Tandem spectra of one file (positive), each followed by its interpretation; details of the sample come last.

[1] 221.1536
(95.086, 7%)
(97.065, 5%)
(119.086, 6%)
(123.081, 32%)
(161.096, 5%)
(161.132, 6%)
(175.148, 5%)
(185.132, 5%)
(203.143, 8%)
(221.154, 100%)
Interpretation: Ion formula C14H21O2+; adduct and structure open. (p = 1.00). RT 11.2 min.
Peak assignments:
- 95.086 C7H11+ loss of C7H10O2
- 97.065 C6H9O+ loss of C8H12O
- 119.086 C9H11+ loss of C5H10O2
- 123.081 C8H11O+ loss of C6H10O
- 161.096 C11H13O+ loss of C3H8O
- 161.132 C12H17+ loss of C2H4O2
- 175.148 C13H19+ loss of CH2O2
- 185.132 C14H17+ loss of 2 H2O
- 203.143 C14H19O+ loss of H2O
- 221.154 C14H21O2+ precursor

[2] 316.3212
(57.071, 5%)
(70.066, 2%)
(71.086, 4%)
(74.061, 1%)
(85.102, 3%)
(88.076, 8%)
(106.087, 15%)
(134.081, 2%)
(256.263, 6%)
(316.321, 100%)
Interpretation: Ion formula C19H42NO2+; adduct and structure open. (p = 1.00). RT 11.3 min.
Peak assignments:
- 57.071 C4H9+
- 71.086 C5H11+
- 85.102 C6H13+
- 256.263 C16H34NO+ loss of C3H8O
- 316.321 C19H42NO2+ precursor

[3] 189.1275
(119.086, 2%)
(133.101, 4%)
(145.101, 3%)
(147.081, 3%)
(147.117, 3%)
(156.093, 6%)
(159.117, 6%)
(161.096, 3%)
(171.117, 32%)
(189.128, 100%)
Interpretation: Ion formula C13H17O+; adduct and structure open. (p = 1.00). RT 11.3 min.
Peak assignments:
- 119.086 C9H11+ loss of C4H6O
- 133.101 C10H13+ loss of C3H4O
- 145.101 C11H13+ loss of C2H4O
- 147.081 C10H11O+ loss of C3H6
- 147.117 C11H15+ loss of C2H2O
- 156.093 C12H12+•
- 159.117 C12H15+ loss of CH2O
- 161.096 C11H13O+ loss of C2H4
- 171.117 C13H15+ loss of H2O
- 189.128 C13H17O+ precursor

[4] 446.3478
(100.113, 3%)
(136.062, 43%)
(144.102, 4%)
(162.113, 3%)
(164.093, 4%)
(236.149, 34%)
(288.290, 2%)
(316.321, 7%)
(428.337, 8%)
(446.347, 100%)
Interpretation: [M+H]+ of LDGTS 14:0, C24H47NO6 (rule-based lipid annotation). RT 11.4 min.
Peak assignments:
- 100.113 C6H14N+
- 136.062 C4H10NO4+
- 144.102 C7H14NO2+
- 162.113 C7H16NO3+
- 164.093 C6H14NO4+
- 236.149 C10H22NO5+
- 288.290 C17H38NO2+ loss of C7H10O4
- 316.321 C19H42NO2+ loss of C5H6O4
- 428.337 C24H46NO5+ loss of H2O
- 446.347 C24H48NO6+ precursor

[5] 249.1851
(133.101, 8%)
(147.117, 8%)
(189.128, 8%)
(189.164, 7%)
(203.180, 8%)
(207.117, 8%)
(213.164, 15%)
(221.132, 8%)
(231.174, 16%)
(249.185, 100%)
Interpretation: Ion formula C16H25O2+; adduct and structure open. (p = 0.99). RT 11.5 min.
Peak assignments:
- 133.101 C10H13+ loss of C6H12O2
- 147.117 C11H15+ loss of C5H10O2
- 189.128 C13H17O+ loss of C3H8O
- 189.164 C14H21+ loss of C2H4O2
- 203.180 C15H23+ loss of CH2O2
- 213.164 C16H21+ loss of 2 H2O
- 231.174 C16H23O+ loss of H2O
- 249.185 C16H25O2+ precursor

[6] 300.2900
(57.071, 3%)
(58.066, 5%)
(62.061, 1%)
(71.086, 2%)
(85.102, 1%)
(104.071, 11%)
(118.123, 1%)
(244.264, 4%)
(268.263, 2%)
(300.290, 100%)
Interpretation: Ion formula C18H38NO2+; adduct and structure open. (p = 1.00). RT 11.5 min.
Ranked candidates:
- laurcetium, CCCCCCCCCCCC[N+](C)(C)CC(=O)OCC as [M]+, p=6%
- carboxymethyl-dimethyl-tetradecylazanium, CCCCCCCCCCCCCC[N+](C)(C)CC(=O)O as [M+H]+, p=4%
- something else, p=90%
Peak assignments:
- 57.071 C4H9+
- 58.066 C3H8N+
- 62.061 C2H8NO+
- 71.086 C5H11+
- 85.102 C6H13+
- 104.071 C4H10NO2+ loss of C14H28
- 118.123 C6H16NO+ loss of C12H22O
- 244.264 C15H34NO+ loss of C3H4O
- 268.263 C17H34NO+ loss of CH4O
- 300.290 C18H38NO2+ precursor

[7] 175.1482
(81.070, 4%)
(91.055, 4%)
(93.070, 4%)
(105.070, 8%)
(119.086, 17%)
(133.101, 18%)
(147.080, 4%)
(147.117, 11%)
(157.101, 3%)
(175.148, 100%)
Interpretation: Ion formula C13H19+; adduct and structure open. (p = 1.00). RT 11.5 min.
Ranked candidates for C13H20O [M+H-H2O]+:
- 2,5,5-trimethyl-1,3,6,7-tetrahydronaphthalen-2-ol, CC1(O)CC=C2C(=CCCC2(C)C)C1, p=12%
- CC1=CC2=CC(O)CC(C)(C)C2CC1 (in silico), p=3%
- something else, p=85%
Peak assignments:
- 81.070 C6H9+ loss of C7H10
- 91.055 C7H7+ loss of C6H12
- 93.070 C7H9+ loss of C6H10
- 105.070 C8H9+ loss of C5H10
- 119.086 C9H11+ loss of C4H8
- 133.101 C10H13+ loss of C3H6
- 147.117 C11H15+ loss of C2H4
- 175.148 C13H19+ precursor

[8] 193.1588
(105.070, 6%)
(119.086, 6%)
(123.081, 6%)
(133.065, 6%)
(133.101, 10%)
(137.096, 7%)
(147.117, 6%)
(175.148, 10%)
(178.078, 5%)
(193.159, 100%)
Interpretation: Ion formula C13H21O+; adduct and structure open. (p = 1.00). RT 11.5 min.
Ranked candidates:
- Ionone, CC(=O)C=CC1C(C)=CCCC1(C)C as [M+H]+, p=15%
- 2-(3-hydroxy-3-methylbutyl)-4,4-dimethylcyclohex-2-en-1-one, CC(C)(O)CCC1=CC(C)(C)CCC1=O as [M+H-H2O]+, p=4%
- 2-butyl-4,4-dimethyl-6-methylidenecyclohex-2-en-1-one, C=C1CC(C)(C)C=C(CCCC)C1=O as [M+H]+, p=3%
- something else, p=78%
Peak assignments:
- 105.070 C8H9+ loss of C5H12O
- 119.086 C9H11+ loss of C4H10O
- 123.081 C8H11O+ loss of C5H10
- 133.101 C10H13+ loss of C3H8O
- 137.096 C9H13O+ loss of C4H8
- 147.117 C11H15+ loss of C2H6O
- 175.148 C13H19+ loss of H2O
- 193.159 C13H21O+ precursor

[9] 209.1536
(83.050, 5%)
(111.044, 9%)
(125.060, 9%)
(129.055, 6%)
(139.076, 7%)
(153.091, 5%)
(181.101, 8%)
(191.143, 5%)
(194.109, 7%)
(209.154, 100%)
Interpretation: Ion formula C13H21O2+; adduct and structure open. (p = 1.00). RT 11.6 min.
Peak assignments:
- 83.050 C5H7O+ loss of C8H14O
- 111.044 C6H7O2+ loss of C7H14
- 125.060 C7H9O2+ loss of C6H12
- 139.076 C8H11O2+ loss of C5H10
- 153.091 C9H13O2+ loss of C4H8
- 191.143 C13H19O+ loss of H2O
- 209.154 C13H21O2+ precursor

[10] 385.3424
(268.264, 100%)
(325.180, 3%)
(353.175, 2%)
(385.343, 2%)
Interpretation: Ion formula C22H45N2O3+; adduct and structure open. (p = 0.99). RT 11.6 min.
Ranked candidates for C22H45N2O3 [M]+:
- CCCCCCCCCCCCCC(=O)NCCC[N+](C)(C)CC(=O)OC, p=10%
- something else, p=90%
Peak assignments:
- 268.264 C17H34NO+ loss of C5H11NO2
- 385.343 C22H45N2O3+ precursor

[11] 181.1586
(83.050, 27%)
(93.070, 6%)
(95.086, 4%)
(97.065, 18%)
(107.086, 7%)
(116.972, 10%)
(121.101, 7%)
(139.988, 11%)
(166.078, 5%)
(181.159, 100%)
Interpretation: Ion formula C12H21O+; adduct and structure open. (p = 1.00). RT 11.6 min.
Peak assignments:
- 83.050 C5H7O+ loss of C7H14
- 93.070 C7H9+ loss of C5H12O
- 95.086 C7H11+ loss of C5H10O
- 97.065 C6H9O+ loss of C6H12
- 107.086 C8H11+ loss of C4H10O
- 121.101 C9H13+ loss of C3H8O
- 181.159 C12H21O+ precursor

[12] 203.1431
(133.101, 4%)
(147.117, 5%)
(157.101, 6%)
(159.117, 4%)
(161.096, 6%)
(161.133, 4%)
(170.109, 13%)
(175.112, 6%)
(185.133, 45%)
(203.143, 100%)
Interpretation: Ion formula C14H19O+; adduct and structure open. (p = 1.00). RT 11.7 min.
Peak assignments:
- 133.101 C10H13+ loss of C4H6O
- 147.117 C11H15+ loss of C3H4O
- 157.101 C12H13+ loss of C2H6O
- 159.117 C12H15+ loss of C2H4O
- 161.096 C11H13O+ loss of C3H6
- 161.133 C12H17+ loss of C2H2O
- 170.109 C13H14+•
- 175.112 C12H15O+ loss of C2H4
- 185.133 C14H17+ loss of H2O
- 203.143 C14H19O+ precursor

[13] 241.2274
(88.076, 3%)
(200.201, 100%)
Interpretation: Ion formula C14H29N2O+; adduct and structure open. (p = 0.95). RT 11.7 min.
Peak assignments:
- 200.201 C12H26NO+ loss of C2H3N

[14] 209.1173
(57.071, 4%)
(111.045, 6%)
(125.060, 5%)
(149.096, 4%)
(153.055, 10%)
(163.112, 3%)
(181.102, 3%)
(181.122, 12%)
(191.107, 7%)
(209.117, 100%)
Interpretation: Ion formula C12H17O3+; adduct and structure open. (p = 1.00). RT 11.7 min.
Peak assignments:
- 57.071 C4H9+ loss of C8H8O3
- 111.045 C6H7O2+ loss of C6H10O
- 125.060 C7H9O2+ loss of C5H8O
- 149.096 C10H13O+ loss of C2H4O2
- 153.055 C8H9O3+ loss of C4H8
- 163.112 C11H15O+ loss of CH2O2
- 181.122 C11H17O2+ loss of CO
- 191.107 C12H15O2+ loss of H2O
- 209.117 C12H17O3+ precursor

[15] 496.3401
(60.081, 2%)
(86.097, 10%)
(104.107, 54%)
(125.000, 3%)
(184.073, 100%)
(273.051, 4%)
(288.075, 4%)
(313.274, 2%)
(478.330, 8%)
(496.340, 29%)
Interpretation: Lipid: LPC 16:0 (C24H50NO7P, [M+H]+). RT 11.8 min.
Peak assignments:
- 86.097 C5H12N+
- 104.107 C5H14NO+
- 184.073 C5H15NO4P+
- 478.330 C24H49NO6P+ loss of H2O
- 496.340 C24H51NO7P+ precursor

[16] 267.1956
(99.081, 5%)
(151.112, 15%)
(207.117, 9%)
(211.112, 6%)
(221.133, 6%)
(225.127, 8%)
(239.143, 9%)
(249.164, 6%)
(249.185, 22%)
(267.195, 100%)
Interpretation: Ion formula C16H27O3+; adduct and structure open. (p = 1.00). RT 11.9 min.
Peak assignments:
- 99.081 C6H11O+ loss of C10H16O2
- 151.112 C10H15O+ loss of C6H12O2
- 249.185 C16H25O2+ loss of H2O
- 267.195 C16H27O3+ precursor

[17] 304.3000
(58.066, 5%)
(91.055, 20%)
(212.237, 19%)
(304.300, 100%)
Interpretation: [M]+ of C21H38N: Benzododecinium, CCCCCCCCCCCC[N+](C)(C)Cc1ccccc1, or an isomer much like it. Likely class: Benzene and substituted derivatives. (p = 0.97). RT 11.9 min.
Ranked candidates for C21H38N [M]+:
- Benzododecinium, CCCCCCCCCCCC[N+](C)(C)Cc1ccccc1, p=97%
- something else, p=3%
Peak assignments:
- 58.066 C3H8N+
- 91.055 C7H7+
- 212.237 C14H30N+ loss of C7H8
- 304.300 C21H38N+ precursor

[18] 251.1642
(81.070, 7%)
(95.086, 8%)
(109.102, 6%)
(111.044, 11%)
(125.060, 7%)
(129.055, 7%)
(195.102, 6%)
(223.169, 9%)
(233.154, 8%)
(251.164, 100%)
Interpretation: Ion formula C15H23O3+; adduct and structure open. (p = 1.00). RT 11.9 min.
Peak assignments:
- 81.070 C6H9+ loss of C9H14O3
- 95.086 C7H11+ loss of C8H12O3
- 109.102 C8H13+ loss of C7H10O3
- 111.044 C6H7O2+ loss of C9H16O
- 125.060 C7H9O2+ loss of C8H14O
- 129.055 C6H9O3+ loss of C9H14
- 195.102 C11H15O3+ loss of C4H8
- 223.169 C14H23O2+ loss of CO
- 233.154 C15H21O2+ loss of H2O
- 251.164 C15H23O3+ precursor

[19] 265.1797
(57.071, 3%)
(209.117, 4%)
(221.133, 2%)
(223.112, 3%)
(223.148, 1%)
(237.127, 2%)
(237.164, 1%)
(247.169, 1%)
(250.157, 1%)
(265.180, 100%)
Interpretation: Ion formula C16H25O3+; adduct and structure open. (p = 0.98). RT 12.0 min.
Ranked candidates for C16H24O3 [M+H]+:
- Methyl 3,5-di-tert-butyl-4-hydroxybenzoate, COC(=O)c1cc(C(C)(C)C)c(O)c(C(C)(C)C)c1, p=6%
- CCC=CCC1C(=O)C=CC1CC(=O)OC(C)CC, p=5%
- CCC=CCC1C(=O)C=CC1CC(=O)OCCCC, p=3%
- something else, p=86%
Peak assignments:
- 57.071 C4H9+
- 209.117 C12H17O3+ loss of C4H8
- 250.157 C15H22O3+•
- 265.180 C16H25O3+ precursor

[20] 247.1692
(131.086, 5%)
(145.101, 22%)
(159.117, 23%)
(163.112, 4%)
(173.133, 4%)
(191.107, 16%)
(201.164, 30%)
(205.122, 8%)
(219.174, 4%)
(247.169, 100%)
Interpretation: Ion formula C16H23O2+; adduct and structure open. (p = 1.00). RT 12.0 min.
Peak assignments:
- 131.086 C10H11+ loss of C6H12O2
- 145.101 C11H13+ loss of C5H10O2
- 159.117 C12H15+ loss of C4H8O2
- 163.112 C11H15O+ loss of C5H8O
- 173.133 C13H17+ loss of C3H6O2
- 191.107 C12H15O2+ loss of C4H8
- 201.164 C15H21+ loss of CH2O2
- 205.122 C13H17O2+ loss of C3H6
- 219.174 C15H23O+ loss of CO
- 247.169 C16H23O2+ precursor

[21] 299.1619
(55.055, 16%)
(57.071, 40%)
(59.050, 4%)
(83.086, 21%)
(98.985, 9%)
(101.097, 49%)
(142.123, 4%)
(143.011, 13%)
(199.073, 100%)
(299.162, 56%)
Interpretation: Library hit: Bis(2-butoxyethyl) hydrogen phosphate; C12H27O6P; [M+H]+; CCCCOCCOP(=O)(O)OCCOCCCC. RT 12.1 min.
Peak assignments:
- 55.055 C4H7+
- 57.071 C4H9+ (piece *CCCC)
- 59.050 C3H7O+
- 83.086 C6H11+
- 98.985 H4O4P+
- 101.097 C6H13O+ (piece *CCOCCCC)
- 143.011 C2H8O5P+ loss of C10H20O
- 199.073 C6H16O5P+ (piece *OP(=O)(O)OCCOCCCC)
- 299.162 C12H28O6P+ precursor

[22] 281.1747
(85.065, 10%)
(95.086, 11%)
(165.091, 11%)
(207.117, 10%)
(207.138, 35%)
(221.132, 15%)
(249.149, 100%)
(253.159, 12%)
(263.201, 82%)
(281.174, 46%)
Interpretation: Ion formula C16H25O4+; adduct and structure open. (p = 1.00). RT 12.1 min.
Peak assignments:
- 85.065 C5H9O+ loss of C11H16O3
- 95.086 C7H11+ loss of C9H14O4
- 165.091 C10H13O2+ loss of C6H12O2
- 207.138 C13H19O2+ loss of C3H6O2
- 249.149 C15H21O3+ loss of CH4O
- 281.174 C16H25O4+ precursor

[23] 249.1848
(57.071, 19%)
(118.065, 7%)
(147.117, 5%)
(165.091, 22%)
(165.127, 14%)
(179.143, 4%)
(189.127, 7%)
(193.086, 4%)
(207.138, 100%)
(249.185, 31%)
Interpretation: Ion formula C16H25O2+; adduct and structure open. (p = 1.00). RT 12.1 min.
Peak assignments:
- 57.071 C4H9+ loss of C12H16O2
- 147.117 C11H15+ loss of C5H10O2
- 165.091 C10H13O2+ loss of C6H12
- 165.127 C11H17O+ loss of C5H8O
- 179.143 C12H19O+ loss of C4H6O
- 189.127 C13H17O+ loss of C3H8O
- 207.138 C13H19O2+ loss of C3H6
- 249.185 C16H25O2+ precursor

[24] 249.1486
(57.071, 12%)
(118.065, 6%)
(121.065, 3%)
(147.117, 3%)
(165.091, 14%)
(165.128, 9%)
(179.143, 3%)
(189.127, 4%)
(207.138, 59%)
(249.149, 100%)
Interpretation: Ion formula C15H21O3+; adduct and structure open. (p = 1.00). RT 12.1 min.
Peak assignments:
- 57.071 C4H9+ loss of C11H12O3
- 121.065 C8H9O+ loss of C7H12O2
- 147.117 C11H15+ loss of C4H6O3
- 165.091 C10H13O2+ loss of C5H8O
- 165.128 C11H17O+ loss of C4H4O2
- 179.143 C12H19O+ loss of C3H2O2
- 189.127 C13H17O+ loss of C2H4O2
- 207.138 C13H19O2+ loss of C2H2O
- 249.149 C15H21O3+ precursor

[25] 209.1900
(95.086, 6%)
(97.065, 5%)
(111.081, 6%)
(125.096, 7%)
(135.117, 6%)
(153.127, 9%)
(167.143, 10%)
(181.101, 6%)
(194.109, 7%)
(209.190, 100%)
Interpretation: Ion formula C14H25O+; adduct and structure open. (p = 1.00). RT 12.2 min.
Ranked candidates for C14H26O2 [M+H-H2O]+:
- 2,4,7,9-Tetramethyl-5-decyne-4,7-diol, CC(C)CC(C)(O)C#CC(C)(O)CC(C)C, p=20%
- something else, p=80%
Peak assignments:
- 95.086 C7H11+ loss of C7H14O
- 97.065 C6H9O+ loss of C8H16
- 111.081 C7H11O+ loss of C7H14
- 125.096 C8H13O+ loss of C6H12
- 135.117 C10H15+ loss of C4H10O
- 153.127 C10H17O+ loss of C4H8
- 167.143 C11H19O+ loss of C3H6
- 209.190 C14H25O+ precursor

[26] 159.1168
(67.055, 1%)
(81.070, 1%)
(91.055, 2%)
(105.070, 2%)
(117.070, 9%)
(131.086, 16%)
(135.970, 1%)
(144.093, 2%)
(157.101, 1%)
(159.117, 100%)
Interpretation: Ion formula C12H15+; adduct and structure open. (p = 1.00). RT 12.2 min.
Peak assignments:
- 67.055 C5H7+ loss of C7H8
- 81.070 C6H9+ loss of C6H6
- 91.055 C7H7+ loss of C5H8
- 105.070 C8H9+ loss of C4H6
- 117.070 C9H9+ loss of C3H6
- 131.086 C10H11+ loss of C2H4
- 144.093 C11H12+•
- 159.117 C12H15+ precursor

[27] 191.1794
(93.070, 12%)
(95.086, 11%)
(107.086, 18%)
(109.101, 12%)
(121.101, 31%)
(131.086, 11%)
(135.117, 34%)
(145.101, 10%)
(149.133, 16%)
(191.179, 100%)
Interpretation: Ion formula C14H23+; adduct and structure open. (p = 1.00). RT 12.2 min.
Peak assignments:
- 93.070 C7H9+ loss of C7H14
- 95.086 C7H11+ loss of C7H12
- 107.086 C8H11+ loss of C6H12
- 109.101 C8H13+ loss of C6H10
- 121.101 C9H13+ loss of C5H10
- 135.117 C10H15+ loss of C4H8
- 149.133 C11H17+ loss of C3H6
- 191.179 C14H23+ precursor

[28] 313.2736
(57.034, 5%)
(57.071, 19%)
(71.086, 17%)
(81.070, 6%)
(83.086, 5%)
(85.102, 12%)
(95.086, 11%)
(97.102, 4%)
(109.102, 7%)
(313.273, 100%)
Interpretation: Ion formula C19H37O3+; adduct and structure open. Likely class: Glycerolipids. (p = 1.00). RT 12.2 min.
Peak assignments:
- 57.034 C3H5O+
- 57.071 C4H9+
- 71.086 C5H11+
- 81.070 C6H9+
- 83.086 C6H11+
- 85.102 C6H13+
- 95.086 C7H11+
- 97.102 C7H13+
- 109.102 C8H13+
- 313.273 C19H37O3+ precursor

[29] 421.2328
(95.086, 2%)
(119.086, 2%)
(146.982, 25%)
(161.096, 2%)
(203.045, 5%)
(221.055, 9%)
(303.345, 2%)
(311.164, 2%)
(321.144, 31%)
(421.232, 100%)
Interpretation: Likely formula C18H39O7P ([M+Na]+, ion C18H39NaO7P+). (p = 0.94). RT 12.2 min.
Ranked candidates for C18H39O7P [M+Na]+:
- Tri(butoxyethyl)phosphate, CCCCOCCOP(=O)(OCCOCCCC)OCCOCCCC, p=16%
- something else, p=84%
Peak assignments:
- 95.086 C7H11+
- 119.086 C9H11+
- 146.982 C2H5NaO4P+
- 161.096 C11H13O+
- 203.045 C6H13NaO4P+
- 221.055 C6H15NaO5P+
- 311.164 C13H28O6P+ loss of C5H11NaO
- 321.144 C12H27NaO6P+ loss of C6H12O
- 421.232 C18H39NaO7P+ precursor

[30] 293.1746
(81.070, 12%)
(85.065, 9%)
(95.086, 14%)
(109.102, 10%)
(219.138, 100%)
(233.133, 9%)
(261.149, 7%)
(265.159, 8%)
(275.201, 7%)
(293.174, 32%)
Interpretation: Ion formula C17H25O4+; adduct and structure open. (p = 1.00). RT 12.2 min.
Peak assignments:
- 81.070 C6H9+
- 85.065 C5H9O+
- 95.086 C7H11+ loss of C10H14O4
- 109.102 C8H13+ loss of C9H12O4
- 219.138 C14H19O2+ loss of C3H6O2
- 261.149 C16H21O3+ loss of CH4O
- 293.174 C17H25O4+ precursor

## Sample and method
Listed for the study as a whole: Synechococcus, environmental samples
Acquired on: Orbitrap QExactive HF
Preparation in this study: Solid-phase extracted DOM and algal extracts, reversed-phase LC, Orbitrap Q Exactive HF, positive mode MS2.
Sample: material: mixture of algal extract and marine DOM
Dataset: DOM Interlab-LCMS 2021 - lab15
Tags: DOM, Interlab Study
Repository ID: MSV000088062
